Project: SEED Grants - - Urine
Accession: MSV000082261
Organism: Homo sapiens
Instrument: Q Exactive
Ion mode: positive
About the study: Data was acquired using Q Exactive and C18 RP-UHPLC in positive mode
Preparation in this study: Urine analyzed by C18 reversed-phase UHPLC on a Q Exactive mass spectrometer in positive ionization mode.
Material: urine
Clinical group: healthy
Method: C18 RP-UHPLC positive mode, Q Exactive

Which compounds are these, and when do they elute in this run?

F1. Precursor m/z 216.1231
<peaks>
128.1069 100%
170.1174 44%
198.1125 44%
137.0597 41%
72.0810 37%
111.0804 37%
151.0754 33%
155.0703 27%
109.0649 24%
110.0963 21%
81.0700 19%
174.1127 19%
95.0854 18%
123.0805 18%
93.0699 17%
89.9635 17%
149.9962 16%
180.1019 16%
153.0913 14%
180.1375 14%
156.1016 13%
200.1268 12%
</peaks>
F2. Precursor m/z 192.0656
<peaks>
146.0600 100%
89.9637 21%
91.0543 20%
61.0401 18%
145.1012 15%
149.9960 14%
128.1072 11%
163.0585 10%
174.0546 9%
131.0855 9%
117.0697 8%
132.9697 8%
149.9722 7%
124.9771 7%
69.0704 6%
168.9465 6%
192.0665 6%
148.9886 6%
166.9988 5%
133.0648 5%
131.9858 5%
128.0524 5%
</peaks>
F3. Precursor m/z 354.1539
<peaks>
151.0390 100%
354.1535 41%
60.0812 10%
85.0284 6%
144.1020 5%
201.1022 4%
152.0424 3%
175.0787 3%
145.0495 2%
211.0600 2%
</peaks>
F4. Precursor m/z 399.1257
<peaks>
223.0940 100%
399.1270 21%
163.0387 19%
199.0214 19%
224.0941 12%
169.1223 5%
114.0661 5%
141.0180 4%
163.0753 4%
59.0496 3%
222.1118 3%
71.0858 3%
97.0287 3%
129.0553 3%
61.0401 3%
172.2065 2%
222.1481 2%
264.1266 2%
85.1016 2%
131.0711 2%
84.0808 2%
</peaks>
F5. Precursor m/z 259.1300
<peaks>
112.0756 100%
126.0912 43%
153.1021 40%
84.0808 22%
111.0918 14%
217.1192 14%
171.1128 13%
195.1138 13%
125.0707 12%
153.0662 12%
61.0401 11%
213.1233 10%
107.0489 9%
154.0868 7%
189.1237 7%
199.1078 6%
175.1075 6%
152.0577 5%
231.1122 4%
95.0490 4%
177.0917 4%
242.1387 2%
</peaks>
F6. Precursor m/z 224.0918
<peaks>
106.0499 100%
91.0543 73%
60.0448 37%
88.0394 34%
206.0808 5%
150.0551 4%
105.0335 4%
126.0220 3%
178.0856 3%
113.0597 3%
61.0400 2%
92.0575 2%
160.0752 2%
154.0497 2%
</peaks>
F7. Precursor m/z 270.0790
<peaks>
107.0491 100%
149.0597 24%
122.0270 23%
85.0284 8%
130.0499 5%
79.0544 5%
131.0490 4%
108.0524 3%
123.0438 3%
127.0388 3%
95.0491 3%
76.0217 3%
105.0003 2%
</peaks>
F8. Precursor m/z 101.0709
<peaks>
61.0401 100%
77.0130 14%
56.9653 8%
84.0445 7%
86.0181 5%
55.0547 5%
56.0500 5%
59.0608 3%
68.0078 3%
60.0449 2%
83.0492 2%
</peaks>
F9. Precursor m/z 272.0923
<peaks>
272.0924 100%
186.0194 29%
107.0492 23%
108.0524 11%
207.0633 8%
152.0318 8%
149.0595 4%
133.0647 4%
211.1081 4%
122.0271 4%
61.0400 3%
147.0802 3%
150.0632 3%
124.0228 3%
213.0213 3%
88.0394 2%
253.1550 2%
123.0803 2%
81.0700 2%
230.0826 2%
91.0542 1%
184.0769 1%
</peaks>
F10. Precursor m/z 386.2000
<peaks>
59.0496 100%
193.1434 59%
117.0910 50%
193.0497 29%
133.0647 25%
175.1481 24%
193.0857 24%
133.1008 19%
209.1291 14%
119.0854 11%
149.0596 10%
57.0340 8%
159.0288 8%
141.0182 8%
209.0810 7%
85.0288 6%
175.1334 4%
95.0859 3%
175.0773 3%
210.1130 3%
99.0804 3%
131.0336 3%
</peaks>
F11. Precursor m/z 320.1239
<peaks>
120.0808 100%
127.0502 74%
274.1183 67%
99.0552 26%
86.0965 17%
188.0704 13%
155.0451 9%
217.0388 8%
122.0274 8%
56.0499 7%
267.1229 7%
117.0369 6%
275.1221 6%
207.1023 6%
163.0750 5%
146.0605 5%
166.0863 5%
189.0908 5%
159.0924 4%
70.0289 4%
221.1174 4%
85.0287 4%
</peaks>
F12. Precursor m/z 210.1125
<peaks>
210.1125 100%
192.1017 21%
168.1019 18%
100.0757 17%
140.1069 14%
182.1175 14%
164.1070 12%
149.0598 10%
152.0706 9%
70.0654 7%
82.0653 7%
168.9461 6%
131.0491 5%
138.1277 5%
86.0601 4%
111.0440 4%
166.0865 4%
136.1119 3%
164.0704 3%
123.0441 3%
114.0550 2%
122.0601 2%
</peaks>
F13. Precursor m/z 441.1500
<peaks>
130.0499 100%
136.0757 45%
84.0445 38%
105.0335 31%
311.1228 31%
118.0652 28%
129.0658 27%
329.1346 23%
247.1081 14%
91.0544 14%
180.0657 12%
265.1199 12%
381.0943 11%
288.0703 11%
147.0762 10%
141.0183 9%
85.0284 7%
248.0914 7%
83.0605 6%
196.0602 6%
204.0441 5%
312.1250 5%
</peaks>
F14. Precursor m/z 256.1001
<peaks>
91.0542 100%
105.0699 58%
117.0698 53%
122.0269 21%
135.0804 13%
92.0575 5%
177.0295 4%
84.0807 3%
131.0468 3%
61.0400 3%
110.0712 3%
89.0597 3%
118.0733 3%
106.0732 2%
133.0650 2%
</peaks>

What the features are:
F1 (216.1231): Likely formula C10H17NO4 ([M+H]+, ion C10H18NO4+). Class: Carboxylic acids and derivatives. RT 1.14 min.
Fragment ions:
  198.1125 C10H16NO3+
  180.1019 C10H14NO2+
  174.1127 C8H16NO3+
  170.1174 C9H16NO2+
  156.1016 C8H14NO2+
  155.0703 C8H11O3+
  153.0913 C9H13O2+
  151.0754 C9H11O2+
  137.0597 C8H9O2+
  128.1069 C7H14NO+
  123.0805 C8H11O+
  111.0804 C7H11O+
  110.0963 C7H12N+
  109.0649 C7H9O+
  95.0854 C7H11+
  93.0699 C7H9+
  81.0700 C6H9+
  72.0810 C4H10N+
F2 (192.0656): Likely formula C10H9NO3 ([M+H]+, ion C10H10NO3+). RT 1.73 min.
Fragment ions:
  192.0665 precursor
  174.0546 C10H8NO2+
  146.0600 C9H8NO+
  133.0648 C9H9O+
  117.0697 C9H9+
  91.0543 C7H7+
F3 (354.1539): The ion is C17H24NO7+. RT 1.96 min.
Fragment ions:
  354.1535 precursor
  151.0390 C8H7O3+
  144.1020 C7H14NO2+
  85.0284 C4H5O2+
  60.0812 C3H10N+
F4 (399.1257): Likely formula C16H24O10 ([M+Na]+, ion C16H24NaO10+). RT 1.83 min.
Fragment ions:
  399.1270 precursor
  223.0940 C10H16NaO4+
  199.0214 C6H8NaO6+
  169.1223 C10H17O2+
  163.0387 C9H7O3+
F5 (259.1300): Likely formula C11H18N2O5 ([M+H]+, ion C11H19N2O5+). Class: Carboxylic acids and derivatives. RT 1.16 min.
Fragment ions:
  213.1233 C10H17N2O3+
  199.1078 C9H15N2O3+
  189.1237 C8H17N2O3+
  175.1075 C7H15N2O3+
  171.1128 C8H15N2O2+
  154.0868 C8H12NO2+
  153.1021 C8H13N2O+
  153.0662 C7H9N2O2+
  126.0912 C7H12NO+
  125.0707 C6H9N2O+
  112.0756 C6H10NO+
  111.0918 C6H11N2+
  107.0489 C7H7O+
  84.0808 C5H10N+
F6 (224.0918): The ion is C11H14NO4+. Class: Carboxylic acids and derivatives. RT 1.44 min.
Fragment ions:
  206.0808 C11H12NO3+
  106.0499 C3H8NO3+
  91.0543 C7H7+
  88.0394 C3H6NO2+
  60.0448 C2H6NO+
F7 (270.0790): Likely formula C12H15NO4S ([M+H]+, ion C12H16NO4S+). Class: Carboxylic acids and derivatives. RT 1.26 min.
Ranked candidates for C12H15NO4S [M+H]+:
  NC(CSC(CC(=O)O)c1ccccc1)C(=O)O (in silico): 21%
  not listed: 79%
Fragment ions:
  149.0597 C9H9O2+
  131.0490 C9H7O+
  130.0499 C5H8NO3+
  122.0270 C3H8NO2S+
  107.0491 C7H7O+
  85.0284 C4H5O2+
  79.0544 C6H7+
F8 (101.0709): Likely formula C4H8N2O ([M+H]+, ion C4H9N2O+). RT 1.70 min.
Fragment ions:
  84.0445 C4H6NO+
  56.0500 C3H6N+
F9 (272.0923): Likely formula C10H19NO4S ([M+Na]+, ion C10H19NNaO4S+). Class: Carboxylic acids and derivatives. RT 1.37 min.
Ranked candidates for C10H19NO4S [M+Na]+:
  N-acetylfelinine*, CC(=O)NC(CSC(C)(C)CCO)C(=O)O: 29%
  not listed: 71%
Fragment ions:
  272.0924 precursor
  230.0826 C8H17NNaO3S+
  186.0194 C5H9NNaO3S+
  184.0769 C7H15NNaOS+
  152.0318 C5H7NNaO3+
  149.0595 C9H9O2+
  147.0802 C10H11O+
  133.0647 C9H9O+
  123.0803 C8H11O+
  122.0271 C3H8NO2S+
  107.0492 C7H7O+
  91.0542 C7H7+
  88.0394 C3H6NO2+
  81.0700 C6H9+
F10 (386.2000): Likely formula C15H28O10 ([M+NH4]+, ion C15H32NO10+). Class: Organooxygen compounds. RT 1.91 min.
Fragment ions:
  209.0810 C11H13O4+
  193.1434 C9H21O4+
  193.0857 C11H13O3+
  193.0497 C10H9O4+
  175.1481 C13H19+
  175.1334 C9H19O3+
  159.0288 C6H7O5+
  149.0596 C9H9O2+
  141.0182 C6H5O4+
  133.1008 C10H13+
  133.0647 C9H9O+
  119.0854 C9H11+
  117.0910 C6H13O2+
  85.0288 C4H5O2+
  59.0496 C3H7O+
  57.0340 C3H5O+
F11 (320.1239): Likely formula C15H17N3O5 ([M+H]+, ion C15H18N3O5+). RT 1.73 min.
Fragment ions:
  274.1183 C14H16N3O3+
  221.1174 C13H17O3+
  207.1023 C12H15O3+
  189.0908 C12H13O2+
  188.0704 C11H10NO2+
  166.0863 C9H12NO2+
  163.0750 C10H11O2+
  159.0924 C10H11N2+
  155.0451 C6H7N2O3+
  146.0605 C9H8NO+
  127.0502 C5H7N2O2+
  120.0808 C8H10N+
  99.0552 C4H7N2O+
  86.0965 C5H12N+
  85.0287 C4H5O2+
  70.0289 C3H4NO+
  56.0499 C3H6N+
F12 (210.1125): The ion is C11H16NO3+. RT 1.97 min.
Fragment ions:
  210.1125 precursor
  192.1017 C11H14NO2+
  182.1175 C10H16NO2+
  168.1019 C9H14NO2+
  166.0865 C9H12NO2+
  164.1070 C10H14NO+
  164.0704 C9H10NO2+
  152.0706 C8H10NO2+
  149.0598 C9H9O2+
  140.1069 C8H14NO+
  138.1277 C9H16N+
  136.1119 C9H14N+
  131.0491 C9H7O+
  123.0441 C7H7O2+
  122.0601 C7H8NO+
  114.0550 C5H8NO2+
  111.0440 C6H7O2+
  100.0757 C5H10NO+
  86.0601 C4H8NO+
  82.0653 C5H8N+
  70.0654 C4H8N+
F13 (441.1500): Likely formula C19H24N2O10 ([M+H]+, ion C19H25N2O10+). RT 1.40 min.
Fragment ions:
  381.0943 C16H17N2O9+
  329.1346 C14H21N2O7+
  311.1228 C14H19N2O6+
  288.0703 C11H14NO8+
  248.0914 C13H14NO4+
  247.1081 C13H15N2O3+
  196.0602 C9H10NO4+
  180.0657 C9H10NO3+
  147.0762 C5H11N2O3+
  141.0183 C6H5O4+
  136.0757 C8H10NO+
  130.0499 C5H8NO3+
  129.0658 C5H9N2O2+
  118.0652 C8H8N+
  105.0335 C7H5O+
  91.0544 C7H7+
  85.0284 C4H5O2+
  84.0445 C4H6NO+
  83.0605 C4H7N2+
F14 (256.1001): Likely formula C12H17NO3S ([M+H]+, ion C12H18NO3S+). RT 1.82 min.
Ranked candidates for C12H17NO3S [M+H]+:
  NC(CSC(CCO)c1ccccc1)C(=O)O (in silico): 16%
  not listed: 84%
Fragment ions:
  135.0804 C9H11O+
  122.0269 C3H8NO2S+
  117.0698 C9H9+
  105.0699 C8H9+
  91.0542 C7H7+
